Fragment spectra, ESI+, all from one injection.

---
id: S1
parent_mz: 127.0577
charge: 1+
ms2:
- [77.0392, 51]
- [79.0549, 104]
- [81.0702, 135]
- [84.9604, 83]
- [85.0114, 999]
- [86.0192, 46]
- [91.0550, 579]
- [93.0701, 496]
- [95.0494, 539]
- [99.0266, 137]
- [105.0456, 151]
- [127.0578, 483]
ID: Ion formula C7H11S+; adduct and structure open. Eluted at 8.4 min.
Fragment ions: 127.0578 C7H11S+ precursor; 99.0266 C5H7S+; 93.0701 C7H9+; 91.0550 C7H7+; 85.0114 C4H5S+; 81.0702 C6H9+; 79.0549 C6H7+; 77.0392 C6H5+

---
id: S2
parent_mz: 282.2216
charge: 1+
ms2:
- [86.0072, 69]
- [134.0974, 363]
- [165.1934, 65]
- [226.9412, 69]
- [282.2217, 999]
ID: C20H28N+; most likely C20H27N as [M+H]+. No structure assigned. Eluted at 13.4 min.
Fragment ions: 282.2217 C20H28N+ precursor; 134.0974 C9H12N+

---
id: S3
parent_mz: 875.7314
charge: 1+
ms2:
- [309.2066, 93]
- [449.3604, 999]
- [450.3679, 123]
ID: Ion formula C52H100NaO8+; adduct and structure open. Eluted at 10.8 min.
Fragment ions: 449.3604 C26H50NaO4+; 309.2066 C18H29O4+

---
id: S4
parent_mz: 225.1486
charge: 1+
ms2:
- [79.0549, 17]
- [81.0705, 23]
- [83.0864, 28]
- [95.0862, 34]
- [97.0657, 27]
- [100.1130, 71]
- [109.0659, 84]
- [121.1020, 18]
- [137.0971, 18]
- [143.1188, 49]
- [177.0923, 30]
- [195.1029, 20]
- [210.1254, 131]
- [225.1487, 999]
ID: C13H21O3+; most likely C13H20O3 as [M+H]+. No structure assigned. Eluted at 9.5 min.
Fragment ions: 225.1487 C13H21O3+ precursor; 210.1254 C12H18O3+•; 195.1029 C11H15O3+; 177.0923 C11H13O2+; 137.0971 C9H13O+; 121.1020 C9H13+; 109.0659 C7H9O+; 97.0657 C6H9O+; 95.0862 C7H11+; 83.0864 C6H11+; 81.0705 C6H9+; 79.0549 C6H7+

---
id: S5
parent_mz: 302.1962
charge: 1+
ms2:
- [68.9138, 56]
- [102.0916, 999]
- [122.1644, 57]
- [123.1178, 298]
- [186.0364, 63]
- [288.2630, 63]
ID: Ion formula C15H28NO5+; adduct and structure open. Eluted at 4.9 min.
Fragment ions: 123.1178 C9H15+; 102.0916 C5H12NO+

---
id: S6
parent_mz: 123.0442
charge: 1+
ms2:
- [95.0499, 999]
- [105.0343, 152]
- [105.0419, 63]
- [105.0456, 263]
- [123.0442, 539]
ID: C7H7O2+; most likely C7H6O2 as [M+H]+. No structure assigned. Eluted at 5.4 min.
Possible structures for C7H6O2 [M+H]+ (probability): 2-Hydroxybenzaldehyde, O=Cc1ccccc1O 14%; 4-hydroxybenzaldehyde, O=Cc1ccc(O)cc1 3%; not listed 83%
Fragment ions: 123.0442 C7H7O2+ precursor; 105.0343 C7H5O+; 95.0499 C6H7O+

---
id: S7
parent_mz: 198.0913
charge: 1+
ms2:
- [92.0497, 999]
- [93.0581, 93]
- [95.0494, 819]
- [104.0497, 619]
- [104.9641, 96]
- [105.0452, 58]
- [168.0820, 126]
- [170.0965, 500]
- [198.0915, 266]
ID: Ion formula C13H12NO+; adduct and structure open. Eluted at 9.1 min.
Fragment ions: 198.0915 C13H12NO+ precursor; 170.0965 C12H12N+; 168.0820 C12H10N+; 104.0497 C7H6N+; 95.0494 C6H7O+; 92.0497 C6H6N+

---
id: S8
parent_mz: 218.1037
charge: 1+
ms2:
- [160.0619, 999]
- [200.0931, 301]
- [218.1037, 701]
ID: C10H12N5O+; most likely C10H11N5O as [M+H]+. No structure assigned. Class: Imidazopyrimidines. Eluted at 4.8 min.
Fragment ions: 218.1037 C10H12N5O+ precursor; 200.0931 C10H10N5+; 160.0619 C7H6N5+

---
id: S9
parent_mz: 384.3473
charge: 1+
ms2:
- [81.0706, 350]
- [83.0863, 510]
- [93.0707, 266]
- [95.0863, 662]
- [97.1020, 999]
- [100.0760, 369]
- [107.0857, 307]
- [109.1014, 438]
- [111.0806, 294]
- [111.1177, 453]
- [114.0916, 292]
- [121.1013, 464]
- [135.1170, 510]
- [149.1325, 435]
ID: C23H46NO3+; most likely C23H45NO3 as [M+H]+. No structure assigned. Class: Fatty Acyls. Eluted at 10.8 min.
Possible structures for C23H45NO3 [M+H]+ (probability): 23-amino-23-oxotricosanoic acid, NC(=O)CCCCCCCCCCCCCCCCCCCCCC(=O)O 13%; not listed 87%
Fragment ions: 149.1325 C11H17+; 135.1170 C10H15+; 121.1013 C9H13+; 114.0916 C6H12NO+; 111.1177 C8H15+; 111.0806 C7H11O+; 109.1014 C8H13+; 107.0857 C8H11+; 100.0760 C5H10NO+; 97.1020 C7H13+; 95.0863 C7H11+; 93.0707 C7H9+; 83.0863 C6H11+; 81.0706 C6H9+

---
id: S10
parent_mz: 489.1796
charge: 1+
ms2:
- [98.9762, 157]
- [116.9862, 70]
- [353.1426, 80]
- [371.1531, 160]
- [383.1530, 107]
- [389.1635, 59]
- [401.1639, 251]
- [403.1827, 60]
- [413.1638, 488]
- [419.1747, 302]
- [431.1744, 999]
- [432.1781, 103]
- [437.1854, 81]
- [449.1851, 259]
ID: Unknown. Eluted at 9.3 min.

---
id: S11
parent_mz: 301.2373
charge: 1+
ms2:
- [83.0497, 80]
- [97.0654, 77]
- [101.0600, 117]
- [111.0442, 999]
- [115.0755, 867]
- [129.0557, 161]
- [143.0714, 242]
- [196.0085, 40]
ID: C17H33O4+; most likely C17H32O4 as [M+H]+. No structure assigned. Class: Fatty Acyls. Eluted at 11.2 min.
Fragment ions: 143.0714 C7H11O3+; 129.0557 C6H9O3+; 115.0755 C6H11O2+; 111.0442 C6H7O2+; 101.0600 C5H9O2+; 97.0654 C6H9O+; 83.0497 C5H7O+

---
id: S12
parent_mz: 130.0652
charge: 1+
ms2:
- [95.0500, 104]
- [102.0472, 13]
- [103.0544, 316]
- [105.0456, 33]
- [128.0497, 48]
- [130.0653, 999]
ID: Level 2: Quinoline | C9H7N | [M+H]+ | c1ccc2ncccc2c1 The spectrum does not separate it from Isoquinoline (c1ccc2cnccc2c1). Belongs to Organoheterocyclic compounds / Quinolines and derivatives. Eluted at 6.8 min.
Fragment ions: 130.0653 C9H8N+ precursor; 103.0544 C8H7+

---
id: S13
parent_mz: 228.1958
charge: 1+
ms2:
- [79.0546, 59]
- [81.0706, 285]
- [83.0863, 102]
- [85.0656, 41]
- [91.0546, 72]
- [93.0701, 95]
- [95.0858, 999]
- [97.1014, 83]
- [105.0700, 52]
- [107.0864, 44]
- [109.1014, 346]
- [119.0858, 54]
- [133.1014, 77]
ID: Ion formula C13H26NO2+; adduct and structure open. Eluted at 9.3 min.
Fragment ions: 133.1014 C10H13+; 119.0858 C9H11+; 109.1014 C8H13+; 107.0864 C8H11+; 105.0700 C8H9+; 97.1014 C7H13+; 95.0858 C7H11+; 93.0701 C7H9+; 91.0546 C7H7+; 85.0656 C5H9O+; 83.0863 C6H11+; 81.0706 C6H9+; 79.0546 C6H7+

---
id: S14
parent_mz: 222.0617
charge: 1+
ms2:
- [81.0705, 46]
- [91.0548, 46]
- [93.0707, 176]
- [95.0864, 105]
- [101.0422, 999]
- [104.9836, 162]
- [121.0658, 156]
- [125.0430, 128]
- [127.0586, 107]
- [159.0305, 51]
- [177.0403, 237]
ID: Ion formula C8H16NO2S2+; adduct and structure open. Eluted at 6.0 min.
Fragment ions: 177.0403 C7H13OS2+; 159.0305 C7H11S2+; 127.0586 C7H11S+; 125.0430 C7H9S+; 121.0658 C8H9O+; 104.9836 C3H5S2+; 101.0422 C5H9S+; 95.0864 C7H11+; 93.0707 C7H9+; 91.0548 C7H7+; 81.0705 C6H9+

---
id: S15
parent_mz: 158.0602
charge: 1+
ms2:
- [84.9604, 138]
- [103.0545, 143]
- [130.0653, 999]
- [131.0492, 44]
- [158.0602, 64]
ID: Ion formula C10H8NO+; adduct and structure open. Eluted at 6.8 min.
Fragment ions: 158.0602 C10H8NO+ precursor; 131.0492 C9H7O+; 130.0653 C9H8N+; 103.0545 C8H7+

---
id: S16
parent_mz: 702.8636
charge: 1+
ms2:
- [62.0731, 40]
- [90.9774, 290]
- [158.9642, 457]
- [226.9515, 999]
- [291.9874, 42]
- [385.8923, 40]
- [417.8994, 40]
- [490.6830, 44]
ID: No annotation. Eluted at 11.2 min.

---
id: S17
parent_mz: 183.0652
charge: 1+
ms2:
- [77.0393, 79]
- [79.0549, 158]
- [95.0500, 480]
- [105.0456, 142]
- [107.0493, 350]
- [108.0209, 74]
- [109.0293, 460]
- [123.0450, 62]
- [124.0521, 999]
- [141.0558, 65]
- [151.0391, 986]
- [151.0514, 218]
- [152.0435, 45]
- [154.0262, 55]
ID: C9H11O4+; most likely C9H10O4 as [M+H]+. No structure assigned. Class: Benzene and substituted derivatives. Eluted at 8.2 min.
Possible structures for C9H10O4 [M+H]+ (probability): Methyl vanillate, COC(=O)c1ccc(O)c(OC)c1 36%; Methyl 3-hydroxy-4-methoxybenzoate, COC(=O)c1ccc(OC)c(O)c1 4%; not listed 60%
Fragment ions: 151.0391 C8H7O3+; 141.0558 C7H9O3+; 124.0521 C7H8O2+•; 123.0450 C7H7O2+; 109.0293 C6H5O2+; 107.0493 C7H7O+; 95.0500 C6H7O+; 79.0549 C6H7+; 77.0393 C6H5+

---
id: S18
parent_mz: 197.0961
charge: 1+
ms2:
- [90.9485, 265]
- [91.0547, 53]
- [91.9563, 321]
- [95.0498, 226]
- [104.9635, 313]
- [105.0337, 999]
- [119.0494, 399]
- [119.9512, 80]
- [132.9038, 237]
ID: C14H13O+; most likely C14H12O as [M+H]+. No structure assigned. Class: Benzene and substituted derivatives. Eluted at 9.8 min.
Possible structures for C14H12O [M+H]+ (probability): 4-Methylbenzophenone, Cc1ccc(C(=O)c2ccccc2)cc1 7%; (3-methylphenyl)-phenylmethanone, Cc1cccc(C(=O)c2ccccc2)c1 3%; not listed 90%
Fragment ions: 119.0494 C8H7O+; 105.0337 C7H5O+; 95.0498 C6H7O+; 91.0547 C7H7+

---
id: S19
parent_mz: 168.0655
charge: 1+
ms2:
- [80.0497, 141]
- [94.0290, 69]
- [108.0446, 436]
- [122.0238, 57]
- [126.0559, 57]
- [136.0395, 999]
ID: Ion formula C8H10NO3+; adduct and structure open. Eluted at 4.8 min.
Fragment ions: 136.0395 C7H6NO2+; 126.0559 C6H8NO2+; 122.0238 C6H4NO2+; 108.0446 C6H6NO+; 94.0290 C5H4NO+; 80.0497 C5H6N+

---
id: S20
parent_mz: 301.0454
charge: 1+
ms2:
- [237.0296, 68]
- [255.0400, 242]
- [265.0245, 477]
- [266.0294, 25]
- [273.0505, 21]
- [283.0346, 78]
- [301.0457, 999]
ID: C14H9N2O6+; most likely C14H8N2O6 as [M+H]+. No structure assigned. Eluted at 8.6 min.
Possible structures for C14H8N2O6 [M+H]+ (probability): Cinnabarinic acid, Nc1c(C(=O)O)c2nc3c(C(=O)O)cccc3oc-2cc1=O 30%; 4,9-dihydroxyphenazine-1,6-dicarboxylic acid, O=C(O)c1ccc(O)c2nc3c(C(=O)O)ccc(O)c3nc12 15%; O=C(O)c1c[nH]c2c3c(ccc2c1=O)C(=O)C(C(=O)O)C=N3 9%; 1,4-dihydroxyphenazine-2,3-dicarboxylic acid, O=C(O)c1c(C(=O)O)c(O)c2nc3ccccc3nc2c1O 7%; O=C(O)c1c[nH]c2c(ccc3[nH]cc(C(=O)O)c(=O)c32)c1=O 6%; not listed 33%
Fragment ions: 301.0457 C14H9N2O6+ precursor; 273.0505 C13H9N2O5+; 255.0400 C13H7N2O4+

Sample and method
MS platform: Thermo Fusion
Run type: standard
Material: metabolite standards
Data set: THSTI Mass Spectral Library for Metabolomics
